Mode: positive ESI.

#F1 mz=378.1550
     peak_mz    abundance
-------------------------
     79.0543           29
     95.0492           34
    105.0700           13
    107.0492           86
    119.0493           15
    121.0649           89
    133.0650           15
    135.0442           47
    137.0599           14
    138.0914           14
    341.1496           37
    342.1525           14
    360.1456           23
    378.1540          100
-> Ion formula C19H24NO7+; adduct and structure open. Retention 3.2 min.
Peak assignments: 79.0543 C6H7+ | 95.0492 C6H7O+ | 105.0700 C8H9+ | 107.0492 C7H7O+ | 119.0493 C8H7O+ | 121.0649 C8H9O+ | 133.0650 C9H9O+ | 135.0442 C8H7O2+ | 137.0599 C8H9O2+ | 138.0914 C8H12NO+ | 360.1456 C19H22NO6+ loss of H2O | 378.1540 C19H24NO7+ precursor

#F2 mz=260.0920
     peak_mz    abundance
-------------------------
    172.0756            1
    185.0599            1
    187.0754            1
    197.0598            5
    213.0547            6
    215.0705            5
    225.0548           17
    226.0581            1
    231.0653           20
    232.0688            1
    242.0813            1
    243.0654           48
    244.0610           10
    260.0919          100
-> Ion formula C14H14NO4+; adduct and structure open. Retention 3.3 min.
Peak assignments: 197.0598 C13H9O2+ loss of CH5NO2 | 213.0547 C13H9O3+ loss of CH5NO | 215.0705 C13H11O3+ loss of CH3NO | 225.0548 C14H9O3+ loss of H2O + NH3 | 231.0653 C13H11O4+ loss of CH3N | 243.0654 C14H11O4+ loss of NH3 | 244.0610 C13H10NO4+ loss of CH4 | 260.0919 C14H14NO4+ precursor

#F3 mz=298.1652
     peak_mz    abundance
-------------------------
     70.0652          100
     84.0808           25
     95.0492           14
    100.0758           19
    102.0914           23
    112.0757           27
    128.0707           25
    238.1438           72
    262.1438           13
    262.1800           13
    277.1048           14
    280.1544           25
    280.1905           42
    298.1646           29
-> Ion formula C15H24NO5+; adduct and structure open. Retention 3.3 min.
Peak assignments: 70.0652 C4H8N+ | 84.0808 C5H10N+ | 95.0492 C6H7O+ | 100.0758 C5H10NO+ | 102.0914 C5H12NO+ | 112.0757 C6H10NO+ | 128.0707 C6H10NO2+ | 238.1438 C13H20NO3+ loss of C2H4O2 | 262.1438 C15H20NO3+ loss of 2 H2O | 280.1544 C15H22NO4+ loss of H2O | 298.1646 C15H24NO5+ precursor

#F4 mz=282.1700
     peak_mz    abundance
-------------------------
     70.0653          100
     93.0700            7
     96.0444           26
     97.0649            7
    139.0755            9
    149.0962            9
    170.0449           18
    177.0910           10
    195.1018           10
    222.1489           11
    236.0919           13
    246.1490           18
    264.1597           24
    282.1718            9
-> Ion C15H24NO4+, likely [M+H]+ of C15H23NO4; structure open. Retention 3.3 min.
Peak assignments: 70.0653 C4H8N+ | 93.0700 C7H9+ | 96.0444 C5H6NO+ | 97.0649 C6H9O+ | 139.0755 C8H11O2+ | 149.0962 C10H13O+ | 170.0449 C7H8NO4+ | 177.0910 C11H13O2+ | 195.1018 C11H15O3+ loss of C4H9NO | 222.1489 C13H20NO2+ loss of C2H4O2 | 246.1490 C15H20NO2+ loss of 2 H2O | 264.1597 C15H22NO3+ loss of H2O | 282.1718 C15H24NO4+ precursor

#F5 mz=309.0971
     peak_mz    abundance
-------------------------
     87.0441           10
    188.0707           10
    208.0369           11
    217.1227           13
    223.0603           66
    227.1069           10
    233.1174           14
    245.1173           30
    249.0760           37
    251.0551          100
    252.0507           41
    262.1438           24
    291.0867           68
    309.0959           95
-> Ion formula C15H17O7+; adduct and structure open. Retention 3.3 min.
Peak assignments: 87.0441 C4H7O2+ | 208.0369 C10H8O5+• | 223.0603 C11H11O5+ loss of C4H6O2 | 249.0760 C13H13O5+ loss of C2H4O2 | 251.0551 C12H11O6+ loss of C3H6O | 291.0867 C15H15O6+ loss of H2O | 309.0959 C15H17O7+ precursor

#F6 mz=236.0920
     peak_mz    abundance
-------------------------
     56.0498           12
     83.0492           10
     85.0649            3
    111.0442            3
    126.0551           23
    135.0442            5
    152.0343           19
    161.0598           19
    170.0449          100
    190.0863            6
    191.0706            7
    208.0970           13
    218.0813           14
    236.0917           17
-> Ion formula C12H14NO4+; adduct and structure open. Retention 3.3 min.
Peak assignments: 56.0498 C3H6N+ | 83.0492 C5H7O+ | 126.0551 C6H8NO2+ | 135.0442 C8H7O2+ | 152.0343 C7H6NO3+ loss of C5H8O | 161.0598 C10H9O2+ loss of C2H5NO2 | 170.0449 C7H8NO4+ loss of C5H6 | 190.0863 C11H12NO2+ loss of CH2O2 | 191.0706 C11H11O3+ loss of CH3NO | 208.0970 C11H14NO3+ loss of CO | 218.0813 C12H12NO3+ loss of H2O | 236.0917 C12H14NO4+ precursor

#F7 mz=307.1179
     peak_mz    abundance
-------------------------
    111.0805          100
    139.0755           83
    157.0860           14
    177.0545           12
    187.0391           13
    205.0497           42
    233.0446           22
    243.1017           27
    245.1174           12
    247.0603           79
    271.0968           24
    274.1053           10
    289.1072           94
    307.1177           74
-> Ion formula C16H19O6+; adduct and structure open. Retention 3.3 min.
Peak assignments: 111.0805 C7H11O+ | 139.0755 C8H11O2+ | 157.0860 C8H13O3+ | 177.0545 C10H9O3+ | 187.0391 C11H7O3+ | 205.0497 C11H9O4+ | 233.0446 C12H9O5+ loss of C4H10O | 243.1017 C15H15O3+ loss of CH2O2 + H2O | 245.1174 C15H17O3+ loss of CH2O3 | 247.0603 C13H11O5+ loss of C3H8O | 271.0968 C16H15O4+ loss of 2 H2O | 289.1072 C16H17O5+ loss of H2O | 307.1177 C16H19O6+ precursor

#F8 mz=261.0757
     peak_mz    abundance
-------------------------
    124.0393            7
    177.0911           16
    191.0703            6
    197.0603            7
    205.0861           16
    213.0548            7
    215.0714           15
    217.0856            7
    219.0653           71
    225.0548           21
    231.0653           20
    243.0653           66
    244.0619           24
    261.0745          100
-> Ion C14H13O5+, likely [M+H]+ of C14H12O5; structure open. Retention 3.4 min.
Peak assignments: 177.0911 C11H13O2+ loss of C3O3 | 191.0703 C11H11O3+ loss of C3H2O2 | 197.0603 C13H9O2+ loss of CH2O2 + H2O | 205.0861 C12H13O3+ loss of C2O2 | 213.0548 C13H9O3+ loss of CH4O2 | 215.0714 C13H11O3+ loss of CH2O2 | 217.0856 C13H13O3+ loss of CO2 | 219.0653 C12H11O4+ loss of C2H2O | 225.0548 C14H9O3+ loss of 2 H2O | 231.0653 C13H11O4+ loss of CH2O | 243.0653 C14H11O4+ loss of H2O | 261.0745 C14H13O5+ precursor

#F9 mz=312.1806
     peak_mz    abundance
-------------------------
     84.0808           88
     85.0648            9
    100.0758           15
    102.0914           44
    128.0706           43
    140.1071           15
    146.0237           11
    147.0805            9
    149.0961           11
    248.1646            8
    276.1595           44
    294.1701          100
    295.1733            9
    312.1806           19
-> Ion formula C16H26NO5+; adduct and structure open. Retention 3.4 min.
Peak assignments: 84.0808 C5H10N+ | 85.0648 C5H9O+ | 100.0758 C5H10NO+ | 102.0914 C5H12NO+ | 128.0706 C6H10NO2+ | 140.1071 C8H14NO+ | 147.0805 C10H11O+ | 149.0961 C10H13O+ | 248.1646 C15H22NO2+ loss of CH2O2 + H2O | 276.1595 C16H22NO3+ loss of 2 H2O | 294.1701 C16H24NO4+ loss of H2O | 312.1806 C16H26NO5+ precursor

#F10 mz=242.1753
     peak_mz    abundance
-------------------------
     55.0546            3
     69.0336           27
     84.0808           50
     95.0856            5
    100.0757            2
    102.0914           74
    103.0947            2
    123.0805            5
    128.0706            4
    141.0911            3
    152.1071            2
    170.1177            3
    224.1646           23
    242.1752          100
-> Ion C13H24NO3+, likely [M+H]+ of C13H23NO3; structure open. Retention 3.4 min.
Peak assignments: 69.0336 C4H5O+ | 84.0808 C5H10N+ | 95.0856 C7H11+ | 102.0914 C5H12NO+ | 123.0805 C8H11O+ | 128.0706 C6H10NO2+ | 170.1177 C9H16NO2+ loss of C4H8O | 224.1646 C13H22NO2+ loss of H2O | 242.1752 C13H24NO3+ precursor

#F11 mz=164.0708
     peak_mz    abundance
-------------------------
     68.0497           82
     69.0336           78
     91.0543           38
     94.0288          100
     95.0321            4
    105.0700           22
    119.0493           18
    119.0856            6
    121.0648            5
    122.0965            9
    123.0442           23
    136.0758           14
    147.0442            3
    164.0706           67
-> Ion formula C9H10NO2+; adduct and structure open. Retention 3.4 min.
Peak assignments: 68.0497 C4H6N+ loss of C5H4O2 | 69.0336 C4H5O+ loss of C5H5NO | 91.0543 C7H7+ loss of C2H3NO2 | 94.0288 C5H4NO+ loss of C4H6O | 105.0700 C8H9+ loss of CHNO2 | 119.0493 C8H7O+ loss of CH3NO | 121.0648 C8H9O+ loss of HNCO | 123.0442 C7H7O2+ loss of C2H3N | 136.0758 C8H10NO+ loss of CO | 164.0706 C9H10NO2+ precursor

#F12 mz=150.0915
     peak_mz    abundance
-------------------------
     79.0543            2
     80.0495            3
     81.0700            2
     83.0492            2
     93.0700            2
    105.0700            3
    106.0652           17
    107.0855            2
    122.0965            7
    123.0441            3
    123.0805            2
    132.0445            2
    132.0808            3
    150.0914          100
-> Ion formula C9H12NO+; adduct and structure open. Retention 3.4 min.
Peak assignments: 79.0543 C6H7+ loss of C3H5NO | 80.0495 C5H6N+ loss of C4H6O | 81.0700 C6H9+ loss of C3H3NO | 83.0492 C5H7O+ loss of C4H5N | 93.0700 C7H9+ loss of C2H3NO | 105.0700 C8H9+ loss of CH3NO | 106.0652 C7H8N+ loss of C2H4O | 107.0855 C8H11+ loss of HNCO | 122.0965 C8H12N+ loss of CO | 123.0805 C8H11O+ loss of HCN | 132.0808 C9H10N+ loss of H2O | 150.0914 C9H12NO+ precursor

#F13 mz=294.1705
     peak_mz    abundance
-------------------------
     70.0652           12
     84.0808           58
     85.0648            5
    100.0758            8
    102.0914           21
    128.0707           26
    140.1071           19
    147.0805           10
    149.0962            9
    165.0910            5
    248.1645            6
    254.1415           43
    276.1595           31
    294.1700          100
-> Ion formula C16H24NO4+; adduct and structure open. May be an in-source fragment of F9. Retention 3.4 min.
Peak assignments: 70.0652 C4H8N+ | 84.0808 C5H10N+ | 85.0648 C5H9O+ | 100.0758 C5H10NO+ | 102.0914 C5H12NO+ | 128.0707 C6H10NO2+ | 140.1071 C8H14NO+ | 147.0805 C10H11O+ | 149.0962 C10H13O+ | 165.0910 C10H13O2+ | 248.1645 C15H22NO2+ loss of CH2O2 | 276.1595 C16H22NO3+ loss of H2O | 294.1700 C16H24NO4+ precursor

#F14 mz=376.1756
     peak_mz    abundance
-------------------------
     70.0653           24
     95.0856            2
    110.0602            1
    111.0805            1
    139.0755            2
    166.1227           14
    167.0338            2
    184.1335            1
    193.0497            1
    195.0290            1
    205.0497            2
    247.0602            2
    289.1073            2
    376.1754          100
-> Ion C20H26NO6+, likely [M+H]+ of C20H25NO6; structure open. Retention 3.4 min.
Peak assignments: 70.0653 C4H8N+ | 95.0856 C7H11+ | 110.0602 C6H8NO+ | 111.0805 C7H11O+ | 139.0755 C8H11O2+ | 166.1227 C10H16NO+ | 167.0338 C8H7O4+ | 184.1335 C10H18NO2+ | 193.0497 C10H9O4+ | 195.0290 C9H7O5+ | 205.0497 C11H9O4+ | 247.0602 C13H11O5+ | 289.1073 C16H17O5+ loss of C4H9NO | 376.1754 C20H26NO6+ precursor

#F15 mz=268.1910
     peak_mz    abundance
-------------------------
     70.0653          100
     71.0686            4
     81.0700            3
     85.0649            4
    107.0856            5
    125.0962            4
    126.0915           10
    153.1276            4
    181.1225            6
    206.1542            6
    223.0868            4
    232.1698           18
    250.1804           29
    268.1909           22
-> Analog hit: *N1C=CCC1 with * = one 11:1;O3 acyl chain | [M+H]+ | delta -15.9949 | -O. Formula C15H25NO3, [M+H]+. Probably one oxygen fewer (a deoxy form); the site is not known. The formula is firmer than the structure. Retention 3.4 min.
Peak assignments: 70.0653 C4H8N+ | 81.0700 C6H9+ | 107.0856 C8H11+ | 125.0962 C8H13O+ | 126.0915 C7H12NO+ | 181.1225 C11H17O2+ loss of C4H9NO | 206.1542 C13H20NO+ loss of C2H6O2 | 232.1698 C15H22NO+ loss of 2 H2O | 250.1804 C15H24NO2+ loss of H2O | 268.1909 C15H26NO3+ precursor

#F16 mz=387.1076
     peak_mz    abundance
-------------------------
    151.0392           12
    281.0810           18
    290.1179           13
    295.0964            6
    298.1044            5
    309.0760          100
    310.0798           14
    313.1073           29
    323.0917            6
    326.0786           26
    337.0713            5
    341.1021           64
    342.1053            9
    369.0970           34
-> Ion C20H19O8+, likely [M+H]+ of C20H18O8; structure open. Retention 3.4 min.
Peak assignments: 151.0392 C8H7O3+ | 281.0810 C17H13O4+ | 295.0964 C18H15O4+ loss of C2H4O4 | 309.0760 C18H13O5+ loss of C2H6O3 | 313.1073 C18H17O5+ loss of C2H2O3 | 323.0917 C19H15O5+ loss of CH2O2 + H2O | 326.0786 C18H14O6+• | 337.0713 C19H13O6+ loss of CH6O2 | 341.1021 C19H17O6+ loss of CH2O2 | 369.0970 C20H17O7+ loss of H2O

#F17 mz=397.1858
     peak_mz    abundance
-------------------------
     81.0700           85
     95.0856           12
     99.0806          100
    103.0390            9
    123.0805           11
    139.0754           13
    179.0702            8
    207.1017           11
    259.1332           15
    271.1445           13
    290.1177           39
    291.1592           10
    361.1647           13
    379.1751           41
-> Ion C20H29O8+, likely [M+H]+ of C20H28O8; structure open. Retention 3.4 min.
Peak assignments: 81.0700 C6H9+ | 95.0856 C7H11+ | 99.0806 C6H11O+ | 103.0390 C4H7O3+ | 123.0805 C8H11O+ | 139.0754 C8H11O2+ | 179.0702 C10H11O3+ | 207.1017 C12H15O3+ | 259.1332 C16H19O3+ | 291.1592 C17H23O4+ | 361.1647 C20H25O6+ loss of 2 H2O | 379.1751 C20H27O7+ loss of H2O

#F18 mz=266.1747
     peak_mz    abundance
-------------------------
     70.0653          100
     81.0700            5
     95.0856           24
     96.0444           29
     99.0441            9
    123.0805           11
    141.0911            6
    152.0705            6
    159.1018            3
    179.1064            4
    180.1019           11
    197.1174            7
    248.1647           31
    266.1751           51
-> Ion formula C15H24NO3+; adduct and structure open. Class: Organooxygen compounds. Retention 3.5 min.
Peak assignments: 70.0653 C4H8N+ | 81.0700 C6H9+ | 95.0856 C7H11+ | 96.0444 C5H6NO+ | 99.0441 C5H7O2+ | 123.0805 C8H11O+ | 141.0911 C8H13O2+ | 152.0705 C8H10NO2+ | 179.1064 C11H15O2+ loss of C4H9NO | 180.1019 C10H14NO2+ loss of C5H10O | 197.1174 C11H17O3+ loss of C4H7N | 248.1647 C15H22NO2+ loss of H2O | 266.1751 C15H24NO3+ precursor

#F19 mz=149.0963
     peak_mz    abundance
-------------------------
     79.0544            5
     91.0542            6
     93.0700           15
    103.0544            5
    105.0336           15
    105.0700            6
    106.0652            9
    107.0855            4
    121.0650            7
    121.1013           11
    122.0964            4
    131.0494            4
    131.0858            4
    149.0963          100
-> Ion formula C10H13O+; adduct and structure open. Retention 3.5 min.
Peak assignments: 79.0544 C6H7+ loss of C4H6O | 91.0542 C7H7+ loss of C3H6O | 93.0700 C7H9+ loss of C3H4O | 103.0544 C8H7+ loss of C2H6O | 105.0336 C7H5O+ loss of C3H8 | 105.0700 C8H9+ loss of C2H4O | 107.0855 C8H11+ loss of C2H2O | 121.0650 C8H9O+ loss of C2H4 | 121.1013 C9H13+ loss of CO | 131.0858 C10H11+ loss of H2O | 149.0963 C10H13O+ precursor

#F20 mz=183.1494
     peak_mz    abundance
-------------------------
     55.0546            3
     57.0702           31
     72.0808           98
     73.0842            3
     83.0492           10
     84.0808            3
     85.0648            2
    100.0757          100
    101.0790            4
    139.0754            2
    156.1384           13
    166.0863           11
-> Ion formula C10H19N2O+; adduct and structure open. Retention 3.5 min.
Peak assignments: 57.0702 C4H9+ | 72.0808 C4H10N+ | 83.0492 C5H7O+ | 100.0757 C5H10NO+ loss of C5H9N | 156.1384 C9H18NO+ loss of HCN

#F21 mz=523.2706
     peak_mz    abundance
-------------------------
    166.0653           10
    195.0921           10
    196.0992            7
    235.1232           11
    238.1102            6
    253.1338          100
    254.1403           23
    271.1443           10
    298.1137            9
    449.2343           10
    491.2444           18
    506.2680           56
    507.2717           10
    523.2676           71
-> No confident match or formula. Retention 3.6 min.

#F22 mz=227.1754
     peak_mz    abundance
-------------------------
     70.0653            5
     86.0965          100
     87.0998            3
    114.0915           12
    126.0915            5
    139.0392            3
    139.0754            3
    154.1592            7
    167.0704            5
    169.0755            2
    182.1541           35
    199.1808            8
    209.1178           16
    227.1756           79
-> Ion formula C12H23N2O2+; adduct and structure open. Retention 3.6 min.
Peak assignments: 70.0653 C4H8N+ | 86.0965 C5H12N+ | 114.0915 C6H12NO+ | 126.0915 C7H12NO+ | 154.1592 C10H20N+ loss of C2H3NO2 | 182.1541 C11H20NO+ loss of CH3NO | 199.1808 C11H23N2O+ loss of CO | 227.1756 C12H23N2O2+ precursor

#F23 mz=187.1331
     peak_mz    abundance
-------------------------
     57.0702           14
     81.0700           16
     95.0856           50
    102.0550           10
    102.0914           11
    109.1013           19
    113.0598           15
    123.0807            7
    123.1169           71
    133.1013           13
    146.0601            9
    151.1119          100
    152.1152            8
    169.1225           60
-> Ion C10H19O3+, likely [M+H]+ of C10H18O3; structure open. Retention 3.6 min.
Peak assignments: 57.0702 C4H9+ | 81.0700 C6H9+ | 95.0856 C7H11+ loss of C3H8O3 | 109.1013 C8H13+ loss of C2H6O3 | 113.0598 C6H9O2+ loss of C4H10O | 123.0807 C8H11O+ loss of C2H8O2 | 123.1169 C9H15+ loss of CH2O2 + H2O | 133.1013 C10H13+ loss of 3 H2O | 151.1119 C10H15O+ loss of 2 H2O | 169.1225 C10H17O2+ loss of H2O

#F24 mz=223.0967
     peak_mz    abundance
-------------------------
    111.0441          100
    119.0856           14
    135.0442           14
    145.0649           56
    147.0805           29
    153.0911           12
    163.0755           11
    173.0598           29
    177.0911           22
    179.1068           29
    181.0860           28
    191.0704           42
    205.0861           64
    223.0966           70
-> Ion formula C12H15O4+; adduct and structure open. Retention 3.6 min.
Peak assignments: 111.0441 C6H7O2+ | 119.0856 C9H11+ | 135.0442 C8H7O2+ loss of C4H8O2 | 145.0649 C10H9O+ loss of C2H6O3 | 147.0805 C10H11O+ loss of C2H4O3 | 153.0911 C9H13O2+ loss of C3H2O2 | 163.0755 C10H11O2+ loss of C2H4O2 | 173.0598 C11H9O2+ loss of CH6O2 | 177.0911 C11H13O2+ loss of CH2O2 | 179.1068 C11H15O2+ loss of CO2 | 181.0860 C10H13O3+ loss of C2H2O | 191.0704 C11H11O3+ loss of CH4O | 205.0861 C12H13O3+ loss of H2O | 223.0966 C12H15O4+ precursor

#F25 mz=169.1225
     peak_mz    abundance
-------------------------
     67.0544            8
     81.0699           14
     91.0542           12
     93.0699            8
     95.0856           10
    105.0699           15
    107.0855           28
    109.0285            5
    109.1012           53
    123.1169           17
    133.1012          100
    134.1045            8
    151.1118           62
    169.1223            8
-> Ion formula C10H17O2+; adduct and structure open. Class: Lactones. Retention 3.6 min.
Peak assignments: 67.0544 C5H7+ | 81.0699 C6H9+ loss of C4H8O2 | 91.0542 C7H7+ loss of C3H10O2 | 93.0699 C7H9+ loss of C3H8O2 | 95.0856 C7H11+ loss of C3H6O2 | 105.0699 C8H9+ loss of C2H8O2 | 107.0855 C8H11+ loss of C2H6O2 | 109.1012 C8H13+ loss of C2H4O2 | 123.1169 C9H15+ loss of CH2O2 | 133.1012 C10H13+ loss of 2 H2O | 151.1118 C10H15O+ loss of H2O | 169.1223 C10H17O2+ precursor

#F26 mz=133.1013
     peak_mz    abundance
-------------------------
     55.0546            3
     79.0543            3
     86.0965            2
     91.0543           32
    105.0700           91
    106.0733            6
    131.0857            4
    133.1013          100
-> Ion formula C10H13+; adduct and structure open. Retention 3.6 min.
Peak assignments: 91.0543 C7H7+ loss of C3H6 | 105.0700 C8H9+ loss of C2H4 | 133.1013 C10H13+ precursor

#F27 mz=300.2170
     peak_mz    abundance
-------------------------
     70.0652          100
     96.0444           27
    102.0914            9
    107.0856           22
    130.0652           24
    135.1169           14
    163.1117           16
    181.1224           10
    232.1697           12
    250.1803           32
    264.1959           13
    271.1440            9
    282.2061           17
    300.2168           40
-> Ion C16H30NO4+, likely [M+H]+ of C16H29NO4; structure open. Retention 3.6 min.
Peak assignments: 70.0652 C4H8N+ | 96.0444 C5H6NO+ | 102.0914 C5H12NO+ | 107.0856 C8H11+ | 130.0652 C9H8N+ | 135.1169 C10H15+ | 163.1117 C11H15O+ | 181.1224 C11H17O2+ | 232.1697 C15H22NO+ loss of CH8O3 | 250.1803 C15H24NO2+ loss of CH6O2 | 264.1959 C16H26NO2+ loss of 2 H2O | 282.2061 C16H28NO3+ loss of H2O | 300.2168 C16H30NO4+ precursor

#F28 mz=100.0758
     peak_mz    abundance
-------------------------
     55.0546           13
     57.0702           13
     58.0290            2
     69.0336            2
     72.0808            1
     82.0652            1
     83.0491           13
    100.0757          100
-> Ion formula C5H10NO+; adduct and structure open. Retention 3.7 min.
Peak assignments: 55.0546 C4H7+ loss of CH3NO | 57.0702 C4H9+ loss of HNCO | 58.0290 C2H4NO+ loss of C3H6 | 69.0336 C4H5O+ loss of CH5N | 72.0808 C4H10N+ loss of CO | 82.0652 C5H8N+ loss of H2O | 83.0491 C5H7O+ loss of NH3 | 100.0757 C5H10NO+ precursor

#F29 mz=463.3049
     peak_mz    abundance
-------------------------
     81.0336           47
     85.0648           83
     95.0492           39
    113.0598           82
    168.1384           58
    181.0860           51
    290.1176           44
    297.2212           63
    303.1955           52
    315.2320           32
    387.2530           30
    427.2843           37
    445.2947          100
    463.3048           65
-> Ion formula C27H43O6+; adduct and structure open. Retention 3.7 min.
Peak assignments: 81.0336 C5H5O+ | 85.0648 C5H9O+ | 95.0492 C6H7O+ | 113.0598 C6H9O2+ | 181.0860 C10H13O3+ | 297.2212 C21H29O+ | 303.1955 C19H27O3+ | 315.2320 C21H31O2+ | 387.2530 C24H35O4+ loss of C3H8O2 | 427.2843 C27H39O4+ loss of 2 H2O | 445.2947 C27H41O5+ loss of H2O | 463.3048 C27H43O6+ precursor

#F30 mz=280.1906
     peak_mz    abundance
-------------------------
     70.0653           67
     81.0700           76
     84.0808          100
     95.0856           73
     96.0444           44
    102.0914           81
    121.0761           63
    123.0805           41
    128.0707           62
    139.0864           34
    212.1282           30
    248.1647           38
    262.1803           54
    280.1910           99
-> Ion formula C16H26NO3+; adduct and structure open. Retention 3.7 min.
Peak assignments: 70.0653 C4H8N+ | 81.0700 C6H9+ | 84.0808 C5H10N+ | 95.0856 C7H11+ | 96.0444 C5H6NO+ | 102.0914 C5H12NO+ | 123.0805 C8H11O+ | 128.0707 C6H10NO2+ | 212.1282 C11H18NO3+ loss of C5H8 | 248.1647 C15H22NO2+ loss of CH4O | 262.1803 C16H24NO2+ loss of H2O | 280.1910 C16H26NO3+ precursor

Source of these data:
Species named by the depositors: Alternaria
Instrument: Q Exactive
Method: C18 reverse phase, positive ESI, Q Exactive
Extract: ethyl acetate
Time: 3 weeks
Material: fungal culture extract
Dataset: Chemical and Genetic Fungal Diversity
MassIVE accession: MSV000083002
